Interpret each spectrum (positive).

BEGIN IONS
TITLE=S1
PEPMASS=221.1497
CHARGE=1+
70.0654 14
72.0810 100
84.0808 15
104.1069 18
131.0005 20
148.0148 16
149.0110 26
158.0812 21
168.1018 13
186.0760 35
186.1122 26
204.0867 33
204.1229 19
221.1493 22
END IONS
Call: Ion C9H21N2O4+, likely [M+H]+ of C9H20N2O4; structure open. Observed at 15 s.
Possible structures for C9H20N2O4 [M+H]+ (probability): NCCCCNCC(=O)C(O)C(O)CO (in silico), p=0.13 | NCCCCNCC1(O)OCC(O)C1O (in silico), p=0.03 | something else, p=0.84
Fragment ions: 221.1493 C9H21N2O4+ (precursor) | 204.1229 C9H18NO4+ (NH3 lost) | 186.1122 C9H16NO3+ (H2O + NH3 lost) | 168.1018 C9H14NO2+ (2 H2O + NH3 lost) | 158.0812 C7H12NO3+ (C2H9NO lost) | 104.1069 C5H14NO+ | 84.0808 C5H10N+ | 72.0810 C4H10N+ | 70.0654 C4H8N+

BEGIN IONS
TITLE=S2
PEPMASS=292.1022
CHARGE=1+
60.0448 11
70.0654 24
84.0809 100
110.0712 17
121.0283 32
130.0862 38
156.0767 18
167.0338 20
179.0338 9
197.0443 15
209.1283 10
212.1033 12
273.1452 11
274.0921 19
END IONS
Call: Ion formula probably C11H18NO8+. Observed at 21 s.
Fragment ions: 274.0921 C11H16NO7+ (H2O lost) | 197.0443 C9H9O5+ (C2H9NO3 lost) | 179.0338 C9H7O4+ | 167.0338 C8H7O4+ | 121.0283 C7H5O2+ | 84.0809 C5H10N+ | 70.0654 C4H8N+ | 60.0448 C2H6NO+

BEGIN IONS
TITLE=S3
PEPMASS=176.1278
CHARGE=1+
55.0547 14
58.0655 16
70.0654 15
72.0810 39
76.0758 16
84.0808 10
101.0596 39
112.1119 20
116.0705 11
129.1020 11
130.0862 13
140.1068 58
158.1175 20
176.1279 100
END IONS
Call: Ion C8H18NO3+, likely [M+H]+ of C8H17NO3; structure open. Observed at 21 s.
Possible structures for C8H17NO3 [M+H]+ (probability): 5-(2-hydroxypropylamino)pentanoic acid, CC(O)CNCCCCC(=O)O, p=0.33 | 5-(1-hydroxypropan-2-ylamino)pentanoic acid, CC(CO)NCCCCC(=O)O, p=0.06 | something else, p=0.61
Fragment ions: 176.1279 C8H18NO3+ (precursor) | 158.1175 C8H16NO2+ (H2O lost) | 140.1068 C8H14NO+ (2 H2O lost) | 116.0705 C5H10NO2+ (C3H8O lost) | 112.1119 C7H14N+ (CH2O2 + H2O lost) | 101.0596 C5H9O2+ (C3H9NO lost) | 84.0808 C5H10N+ (C3H8O3 lost) | 76.0758 C3H10NO+ | 72.0810 C4H10N+ | 70.0654 C4H8N+ | 58.0655 C3H8N+ | 55.0547 C4H7+

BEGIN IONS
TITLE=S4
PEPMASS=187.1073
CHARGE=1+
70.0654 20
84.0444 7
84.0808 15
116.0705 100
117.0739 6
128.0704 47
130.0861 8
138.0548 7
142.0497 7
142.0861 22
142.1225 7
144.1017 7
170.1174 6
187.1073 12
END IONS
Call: Ion C8H15N2O3+, likely [M+H]+ of C8H14N2O3; structure open. Class: Carboxylic acids and derivatives. Observed at 22 s.
Possible structures for C8H14N2O3 [M+H]+ (probability): Alanyl-proline, CC(N)C(=O)N1CCCC1C(=O)O, p=0.47 | 1-[2-(methylamino)acetyl]pyrrolidine-2-carboxylic acid, CNCC(=O)N1CCCC1C(=O)O, p=0.04 | something else, p=0.49
Fragment ions: 187.1073 C8H15N2O3+ (precursor) | 144.1017 C7H14NO2+ (HNCO lost) | 142.0861 C7H12NO2+ (CH3NO lost) | 142.0497 C6H8NO3+ (C2H7N lost) | 138.0548 C7H8NO2+ (CH7NO lost) | 128.0704 C6H10NO2+ (C2H5NO lost) | 116.0705 C5H10NO2+ (C3H5NO lost) | 84.0808 C5H10N+ | 84.0444 C4H6NO+ | 70.0654 C4H8N+

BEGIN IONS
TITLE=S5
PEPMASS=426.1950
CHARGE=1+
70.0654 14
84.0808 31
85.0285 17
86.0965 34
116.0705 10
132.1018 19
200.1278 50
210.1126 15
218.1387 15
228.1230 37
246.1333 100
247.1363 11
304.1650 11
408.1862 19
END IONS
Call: Ion C17H32NO11+, likely [M+H]+ of C17H31NO11; structure open. Observed at 25 s.
Fragment ions: 408.1862 C17H30NO10+ (H2O lost) | 246.1333 C11H20NO5+ | 228.1230 C11H18NO4+ | 218.1387 C10H20NO4+ | 210.1126 C11H16NO3+ | 200.1278 C10H18NO3+ | 132.1018 C6H14NO2+ | 116.0705 C5H10NO2+ | 86.0965 C5H12N+ | 85.0285 C4H5O2+ | 84.0808 C5H10N+ | 70.0654 C4H8N+

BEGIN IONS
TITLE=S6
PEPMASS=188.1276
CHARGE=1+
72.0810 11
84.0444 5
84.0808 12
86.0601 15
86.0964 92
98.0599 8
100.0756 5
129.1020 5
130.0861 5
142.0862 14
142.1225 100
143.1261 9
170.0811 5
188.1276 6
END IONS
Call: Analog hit: a known compound | CCC=CC(=O)NC(C(=O)O)C(C)C | [M+H]+ | delta -12.0000 | -C. That gives C9H17NO3 ([M+H]+). Treat the relationship as a lead only. Observed at 29 s.
Fragment ions: 188.1276 C9H18NO3+ (precursor) | 142.1225 C8H16NO+ (CH2O2 lost) | 142.0862 C7H12NO2+ (C2H6O lost) | 100.0756 C5H10NO+ (C4H8O2 lost) | 98.0599 C5H8NO+ (C4H10O2 lost) | 86.0964 C5H12N+ | 86.0601 C4H8NO+ | 84.0808 C5H10N+ | 84.0444 C4H6NO+ | 72.0810 C4H10N+

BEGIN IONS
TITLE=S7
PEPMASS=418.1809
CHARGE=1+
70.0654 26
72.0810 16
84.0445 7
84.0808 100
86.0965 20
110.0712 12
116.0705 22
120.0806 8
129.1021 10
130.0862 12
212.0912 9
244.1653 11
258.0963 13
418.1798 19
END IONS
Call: Ion C17H28N3O9+, likely [M+H]+ of C17H27N3O9; structure open. Class: Carboxylic acids and derivatives. Observed at 30 s.
Fragment ions: 418.1798 C17H28N3O9+ (precursor) | 258.0963 C11H16NO6+ | 244.1653 C11H22N3O3+ | 212.0912 C10H14NO4+ | 129.1021 C6H13N2O+ | 120.0806 C8H10N+ | 116.0705 C5H10NO2+ | 110.0712 C5H8N3+ | 86.0965 C5H12N+ | 84.0808 C5H10N+ | 84.0445 C4H6NO+ | 72.0810 C4H10N+ | 70.0654 C4H8N+

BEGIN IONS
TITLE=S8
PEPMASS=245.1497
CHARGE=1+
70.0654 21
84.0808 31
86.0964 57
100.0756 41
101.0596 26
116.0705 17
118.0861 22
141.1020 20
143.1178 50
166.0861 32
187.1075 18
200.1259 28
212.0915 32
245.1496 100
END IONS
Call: Ion formula C11H21N2O4+; adduct and structure open. Class: Carboxylic acids and derivatives. Observed at 33 s.
Fragment ions: 245.1496 C11H21N2O4+ (precursor) | 187.1075 C8H15N2O3+ (C3H6O lost) | 166.0861 C9H12NO2+ (C2H9NO2 lost) | 143.1178 C7H15N2O+ | 141.1020 C7H13N2O+ | 118.0861 C5H12NO2+ | 116.0705 C5H10NO2+ | 101.0596 C5H9O2+ | 100.0756 C5H10NO+ | 86.0964 C5H12N+ | 84.0808 C5H10N+ | 70.0654 C4H8N+

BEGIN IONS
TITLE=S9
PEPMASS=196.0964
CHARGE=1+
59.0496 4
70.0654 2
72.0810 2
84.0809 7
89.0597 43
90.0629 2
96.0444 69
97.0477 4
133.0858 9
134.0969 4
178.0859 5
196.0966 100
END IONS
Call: Ion formula C10H14NO3+; adduct and structure open. Observed at 34 s.
Fragment ions: 196.0966 C10H14NO3+ (precursor) | 178.0859 C10H12NO2+ (H2O lost) | 134.0969 C9H12N+ (CH2O3 lost) | 96.0444 C5H6NO+ | 89.0597 C4H9O2+ | 84.0809 C5H10N+ | 59.0496 C3H7O+

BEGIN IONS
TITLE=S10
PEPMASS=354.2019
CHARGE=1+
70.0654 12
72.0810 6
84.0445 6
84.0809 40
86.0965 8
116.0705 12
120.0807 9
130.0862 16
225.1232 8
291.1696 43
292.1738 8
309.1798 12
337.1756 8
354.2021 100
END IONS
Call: Ion C17H28N3O5+; neutral C17H27N3O5, RDBE 6; structure open. Observed at 34 s.
Fragment ions: 354.2021 C17H28N3O5+ (precursor) | 337.1756 C17H25N2O5+ (NH3 lost) | 309.1798 C16H25N2O4+ (CH3NO lost) | 291.1696 C16H23N2O3+ (CH5NO2 lost) | 225.1232 C11H17N2O3+ | 120.0807 C8H10N+ | 116.0705 C5H10NO2+ | 86.0965 C5H12N+ | 84.0809 C5H10N+ | 84.0445 C4H6NO+ | 72.0810 C4H10N+ | 70.0654 C4H8N+

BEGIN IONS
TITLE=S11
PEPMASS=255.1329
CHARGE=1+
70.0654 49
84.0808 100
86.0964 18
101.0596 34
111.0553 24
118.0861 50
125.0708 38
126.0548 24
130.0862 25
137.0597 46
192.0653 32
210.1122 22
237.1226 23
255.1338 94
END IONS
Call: Ion formula probably C12H19N2O4+. Observed at 36 s.
Fragment ions: 255.1338 C12H19N2O4+ (precursor) | 237.1226 C12H17N2O3+ (H2O lost) | 210.1122 C11H16NO3+ (CH3NO lost) | 192.0653 C10H10NO3+ (C2H9NO lost) | 137.0597 C8H9O2+ | 126.0548 C6H8NO2+ | 125.0708 C6H9N2O+ | 118.0861 C5H12NO2+ | 111.0553 C5H7N2O+ | 101.0596 C5H9O2+ | 86.0964 C5H12N+ | 84.0808 C5H10N+ | 70.0654 C4H8N+

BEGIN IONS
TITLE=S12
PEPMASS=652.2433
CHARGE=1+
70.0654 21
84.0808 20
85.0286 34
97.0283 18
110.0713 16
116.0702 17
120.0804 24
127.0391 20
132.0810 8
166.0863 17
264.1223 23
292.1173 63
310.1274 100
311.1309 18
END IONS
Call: Ion C27H42NO17+, likely [M+H]+ of C27H41NO17; structure open. Observed at 37 s.
Fragment ions: 310.1274 C15H20NO6+ | 292.1173 C15H18NO5+ | 264.1223 C14H18NO4+ | 166.0863 C9H12NO2+ | 132.0810 C9H10N+ | 127.0391 C6H7O3+ | 120.0804 C8H10N+ | 116.0702 C5H10NO2+ | 97.0283 C5H5O2+ | 85.0286 C4H5O2+ | 84.0808 C5H10N+ | 70.0654 C4H8N+

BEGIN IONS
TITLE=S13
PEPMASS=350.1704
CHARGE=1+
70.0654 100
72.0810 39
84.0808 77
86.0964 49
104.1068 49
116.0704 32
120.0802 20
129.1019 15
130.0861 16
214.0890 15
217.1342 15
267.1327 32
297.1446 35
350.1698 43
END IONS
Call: Ion C17H24N3O5+, likely [M+H]+ of C17H23N3O5; structure open. Observed at 47 s.
Fragment ions: 350.1698 C17H24N3O5+ (precursor) | 297.1446 C14H21N2O5+ (C3H3N lost) | 267.1327 C13H19N2O4+ (C4H5NO lost) | 217.1342 C13H17N2O+ | 129.1019 C6H13N2O+ | 120.0802 C8H10N+ | 116.0704 C5H10NO2+ | 104.1068 C5H14NO+ | 86.0964 C5H12N+ | 84.0808 C5H10N+ | 72.0810 C4H10N+ | 70.0654 C4H8N+

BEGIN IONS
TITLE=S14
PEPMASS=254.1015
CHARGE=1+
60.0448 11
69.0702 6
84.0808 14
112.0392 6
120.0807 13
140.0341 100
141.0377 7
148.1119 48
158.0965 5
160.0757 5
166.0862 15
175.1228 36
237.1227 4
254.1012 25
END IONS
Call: Ion C12H16NO5+, likely [M+H]+ of C12H15NO5; structure open. Observed at 47 s.
Fragment ions: 254.1012 C12H16NO5+ (precursor) | 166.0862 C9H12NO2+ (C3H4O3 lost) | 160.0757 C10H10NO+ (C2H6O4 lost) | 158.0965 C11H12N+ (CH4O5 lost) | 148.1119 C10H14N+ | 140.0341 C6H6NO3+ | 120.0807 C8H10N+ | 112.0392 C5H6NO2+ | 84.0808 C5H10N+ | 69.0702 C5H9+ | 60.0448 C2H6NO+

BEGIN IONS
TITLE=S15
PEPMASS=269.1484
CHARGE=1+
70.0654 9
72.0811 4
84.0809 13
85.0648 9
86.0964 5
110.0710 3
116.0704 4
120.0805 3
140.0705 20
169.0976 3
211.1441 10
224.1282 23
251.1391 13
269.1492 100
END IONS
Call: Ion C13H21N2O4+; neutral C13H20N2O4, RDBE 5; structure open. Observed at 55 s.
Fragment ions: 269.1492 C13H21N2O4+ (precursor) | 251.1391 C13H19N2O3+ (H2O lost) | 224.1282 C12H18NO3+ (CH3NO lost) | 211.1441 C11H19N2O2+ (C2H2O2 lost) | 169.0976 C8H13N2O2+ | 140.0705 C7H10NO2+ | 120.0805 C8H10N+ | 116.0704 C5H10NO2+ | 86.0964 C5H12N+ | 85.0648 C5H9O+ | 84.0809 C5H10N+ | 72.0811 C4H10N+ | 70.0654 C4H8N+

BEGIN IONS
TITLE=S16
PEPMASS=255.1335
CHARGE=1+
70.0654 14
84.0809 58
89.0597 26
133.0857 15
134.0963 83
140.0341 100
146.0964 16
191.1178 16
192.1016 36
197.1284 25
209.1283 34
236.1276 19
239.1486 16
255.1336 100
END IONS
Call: Ion formula C12H19N2O4+; adduct and structure open. Class: Carboxylic acids and derivatives. Observed at 57 s.
Fragment ions: 255.1336 C12H19N2O4+ (precursor) | 209.1283 C11H17N2O2+ (CH2O2 lost) | 197.1284 C10H17N2O2+ (C2H2O2 lost) | 192.1016 C11H14NO2+ (CH5NO2 lost) | 191.1178 C11H15N2O+ (CH2O2 + H2O lost) | 146.0964 C10H12N+ | 140.0341 C6H6NO3+ | 134.0963 C9H12N+ | 133.0857 C6H13O3+ | 89.0597 C4H9O2+ | 84.0809 C5H10N+ | 70.0654 C4H8N+

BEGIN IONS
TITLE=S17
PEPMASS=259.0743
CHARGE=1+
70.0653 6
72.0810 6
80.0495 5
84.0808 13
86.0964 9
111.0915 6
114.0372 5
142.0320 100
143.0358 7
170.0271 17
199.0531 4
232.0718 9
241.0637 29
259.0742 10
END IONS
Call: Ion C10H15N2O4S+, likely [M+H]+ of C10H14N2O4S; structure open. Class: Carboxylic acids and derivatives. Observed at 74 s.
Fragment ions: 259.0742 C10H15N2O4S+ (precursor) | 241.0637 C10H13N2O3S+ (H2O lost) | 199.0531 C8H11N2O2S+ (C2H4O2 lost) | 170.0271 C7H8NO2S+ (C3H7NO2 lost) | 142.0320 C6H8NOS+ | 114.0372 C5H8NS+ | 111.0915 C6H11N2+ | 86.0964 C5H12N+ | 84.0808 C5H10N+ | 80.0495 C5H6N+ | 72.0810 C4H10N+ | 70.0653 C4H8N+

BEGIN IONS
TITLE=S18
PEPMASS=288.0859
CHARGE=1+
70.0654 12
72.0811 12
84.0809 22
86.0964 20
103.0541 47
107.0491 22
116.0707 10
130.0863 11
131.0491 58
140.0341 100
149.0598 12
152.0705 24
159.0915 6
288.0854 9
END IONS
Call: Ion C15H14NO5+, likely [M+H]+ of C15H13NO5; structure open. Observed at 77 s.
Possible structures for C15H13NO5 [M+H]+ (probability): O=C(OC(Cc1ccccc1)C(=O)O)c1cccnc1O (in silico), p=0.17 | O=C(O)c1ccc(=O)n(C(Cc2ccccc2)C(=O)O)c1, p=0.10 | something else, p=0.73
Fragment ions: 288.0854 C15H14NO5+ (precursor) | 152.0705 C8H10NO2+ | 149.0598 C9H9O2+ | 140.0341 C6H6NO3+ | 131.0491 C9H7O+ | 107.0491 C7H7O+ | 103.0541 C8H7+ | 70.0654 C4H8N+

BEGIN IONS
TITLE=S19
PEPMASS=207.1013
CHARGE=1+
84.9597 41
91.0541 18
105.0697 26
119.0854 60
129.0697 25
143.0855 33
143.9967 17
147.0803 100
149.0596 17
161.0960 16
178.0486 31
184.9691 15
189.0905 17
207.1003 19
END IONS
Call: Ion formula C12H15O3+; adduct and structure open. Observed at 78 s.
Possible structures for C12H14O3 [M+H]+ (probability): CC(=O)C=CC=CC=CC1CCC(=O)O1 (in silico), p=0.06 | 1,5,5a,6,7,8a,9,9a-octahydroazuleno[6,7-b]furan-2,8-dione, O=C1CC2CC3C(=O)CCC3CC=C2O1, p=0.06 | something else, p=0.88
Fragment ions: 207.1003 C12H15O3+ (precursor) | 189.0905 C12H13O2+ (H2O lost) | 161.0960 C11H13O+ (CH2O2 lost) | 149.0596 C9H9O2+ (C3H6O lost) | 147.0803 C10H11O+ (C2H4O2 lost) | 143.0855 C11H11+ (CH2O2 + H2O lost) | 129.0697 C10H9+ (C2H6O3 lost) | 119.0854 C9H11+ (C3H4O3 lost) | 105.0697 C8H9+ | 91.0541 C7H7+

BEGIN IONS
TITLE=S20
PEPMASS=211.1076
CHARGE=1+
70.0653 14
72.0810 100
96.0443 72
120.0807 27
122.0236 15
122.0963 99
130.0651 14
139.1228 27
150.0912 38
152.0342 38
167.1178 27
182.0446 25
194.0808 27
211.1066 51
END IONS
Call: Ion C10H15N2O3+, likely [M+H]+ of C10H14N2O3; structure open. Observed at 82 s.
Possible structures for C10H14N2O3 [M+H]+ (probability): NCCCCn1c(C=O)ccc1C(=O)O (in silico), p=0.12 | something else, p=0.88
Fragment ions: 211.1066 C10H15N2O3+ (precursor) | 194.0808 C10H12NO3+ (NH3 lost) | 167.1178 C9H15N2O+ (CO2 lost) | 152.0342 C7H6NO3+ (C3H9N lost) | 150.0912 C9H12NO+ (CH3NO2 lost) | 139.1228 C8H15N2+ (C2O3 lost) | 130.0651 C9H8N+ (CH7NO3 lost) | 122.0963 C8H12N+ (C2H3NO3 lost) | 122.0236 C6H4NO2+ (C4H11NO lost) | 120.0807 C8H10N+ (C2H5NO3 lost) | 96.0443 C5H6NO+ | 72.0810 C4H10N+ | 70.0653 C4H8N+

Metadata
Organism: Mus musculus
Acquired on: Q Exactive
Method: C18 UHPLC, Q Exactive, positive mode
Material: feces
Strain: C57BL/6N
Dataset: Mouse Sleep Disruption Study and Intervation
Repository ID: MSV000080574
